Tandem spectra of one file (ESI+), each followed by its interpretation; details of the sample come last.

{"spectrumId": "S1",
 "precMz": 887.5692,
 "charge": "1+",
 "peaks": [[887.569,67,"C55H75N4O6+ (precursor)"],[885.554,6],[870.564,7],[869.560,12,"C55H73N4O5+ (H2O lost)"],[595.283,8],[594.278,36],[593.275,100,"C35H37N4O5+"],[592.268,38,"C37H38NO6+"],[535.260,4],[534.257,17],[533.255,49,"C33H33N4O3+"]]}
Assignment: C55H75N4O6+; most likely C55H74N4O6 as [M+H]+. No structure assigned. It comes off at 10.2 min.

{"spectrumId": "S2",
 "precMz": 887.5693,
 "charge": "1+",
 "peaks": [[887.568,69,"C55H75N4O6+ (precursor)"],[885.553,6],[870.560,2],[869.562,3],[820.631,3],[609.269,2],[608.255,2],[596.276,3],[595.283,6],[594.278,40],[593.275,100,"C35H37N4O5+"],[592.267,37,"C37H38NO6+"],[535.264,3],[534.255,19],[533.252,51]]}
Assignment: C55H75N4O6+; most likely C55H74N4O6 as [M+H]+. No structure assigned. It comes off at 10.2 min.

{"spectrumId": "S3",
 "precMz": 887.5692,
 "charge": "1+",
 "peaks": [[887.568,29,"C55H75N4O6+ (precursor)"],[885.550,10],[870.559,4],[869.552,9],[614.483,2],[611.250,2],[610.245,4],[609.236,4],[595.278,7],[594.277,44],[593.274,100,"C35H37N4O5+"],[592.267,25,"C37H38NO6+"],[549.215,8,"C32H29N4O5+"],[535.250,3],[534.257,11],[533.251,31,"C30H35N3O6+•"]]}
Assignment: C55H75N4O6+; most likely C55H74N4O6 as [M+H]+. No structure assigned. It comes off at 10.3 min.

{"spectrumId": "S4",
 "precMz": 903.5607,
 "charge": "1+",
 "peaks": [[903.562,45,"C55H75N4O7+ (precursor)"],[901.550,28],[887.574,6],[887.539,7],[886.567,9],[886.547,8],[885.549,17,"C55H73N4O6+ (H2O lost)"],[884.532,20],[883.538,25],[626.261,8],[625.261,12],[611.251,11,"C34H35N4O7+"],[609.269,8,"C35H37N4O6+"],[607.258,10,"C37H37NO7+•"],[595.279,10],[594.276,53],[593.273,100,"C35H37N4O5+"],[592.269,33,"C37H38NO6+"],[548.236,7,"C30H34N3O7+"],[547.226,7],[534.255,14],[533.254,34]]}
Assignment: C55H75N4O7+; most likely C55H74N4O7 as [M+H]+. No structure assigned. Class: Tetrapyrroles and derivatives. It comes off at 9.4 min.

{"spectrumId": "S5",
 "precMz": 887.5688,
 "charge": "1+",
 "peaks": [[887.569,87,"C55H75N4O6+ (precursor)"],[871.568,3],[870.561,8],[869.557,15,"C55H73N4O5+ (H2O lost)"],[613.485,3],[611.291,3],[595.283,6],[594.279,34],[593.274,100,"C35H37N4O5+"],[592.268,46,"C37H38NO6+"],[576.269,3],[575.266,8,"C35H35N4O4+"],[561.246,2],[535.260,2],[534.257,13],[533.254,42,"C33H33N4O3+"],[515.245,3]]}
Assignment: C55H75N4O6+; most likely C55H74N4O6 as [M+H]+. No structure assigned. It comes off at 10.6 min.

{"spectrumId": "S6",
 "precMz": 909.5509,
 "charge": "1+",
 "peaks": [[909.548,71,"C55H74N4NaO6+ (precursor)"],[907.699,3],[906.600,3],[629.242,4],[627.245,4,"C37H36N2NaO6+"],[617.251,3],[616.269,4],[615.247,10],[613.463,3],[599.501,3],[585.259,5,"C37H38NaO5+"],[583.229,3],[553.214,5],[541.245,4],[540.247,24],[539.241,100],[355.061,4],[313.935,3],[287.253,3],[205.109,3],[199.100,3],[147.113,5,"C6H15N2O2+"]]}
Assignment: C55H74N4NaO6+; most likely C55H74N4O6 as [M+Na]+. No structure assigned. Class: Tetrapyrroles and derivatives. Another ion of the same compound would help confirm this. It comes off at 10.6 min.

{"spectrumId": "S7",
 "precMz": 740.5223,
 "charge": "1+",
 "peaks": [[738.513,7],[601.511,16],[600.498,36,"C38H66NO4+"],[599.501,100,"C39H67O4+"],[573.484,8],[551.502,17,"C35H67O4+"],[549.480,11],[337.270,7],[306.279,16,"C20H36NO+"],[304.266,7],[263.237,12,"C18H31O+"],[246.229,7],[228.145,7],[226.946,24],[200.950,11],[195.001,93],[164.005,23],[124.087,8],[123.115,11],[121.101,14,"C9H13+"],[112.087,9],[107.084,8,"C8H11+"]]}
Assignment: PE 36:4, C41H74NO8P, [M+H]+; phosphatidylethanolamine by its class-specific fragments. It comes off at 12.2 min.

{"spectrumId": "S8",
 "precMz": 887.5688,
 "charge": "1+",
 "peaks": [[887.569,47,"C55H75N4O6+ (precursor)"],[885.557,15],[871.572,4],[870.565,8],[869.559,15,"C55H73N4O5+ (H2O lost)"],[614.476,3],[613.483,4],[595.281,7],[594.278,29],[593.276,100,"C35H37N4O5+"],[592.266,25,"C37H38NO6+"],[561.244,3],[535.258,6],[534.256,20],[533.254,52,"C33H33N4O3+"]]}
Assignment: C55H75N4O6+; most likely C55H74N4O6 as [M+H]+. No structure assigned. It comes off at 10.3 min.

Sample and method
Organism or sample type: Atta texana
Acquired on: maXis
Material: fungus garden
Method: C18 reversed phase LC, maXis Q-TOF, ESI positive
Setting: fungus garden layer A
Extract: dichloromethane-methanol (2:1)
Project: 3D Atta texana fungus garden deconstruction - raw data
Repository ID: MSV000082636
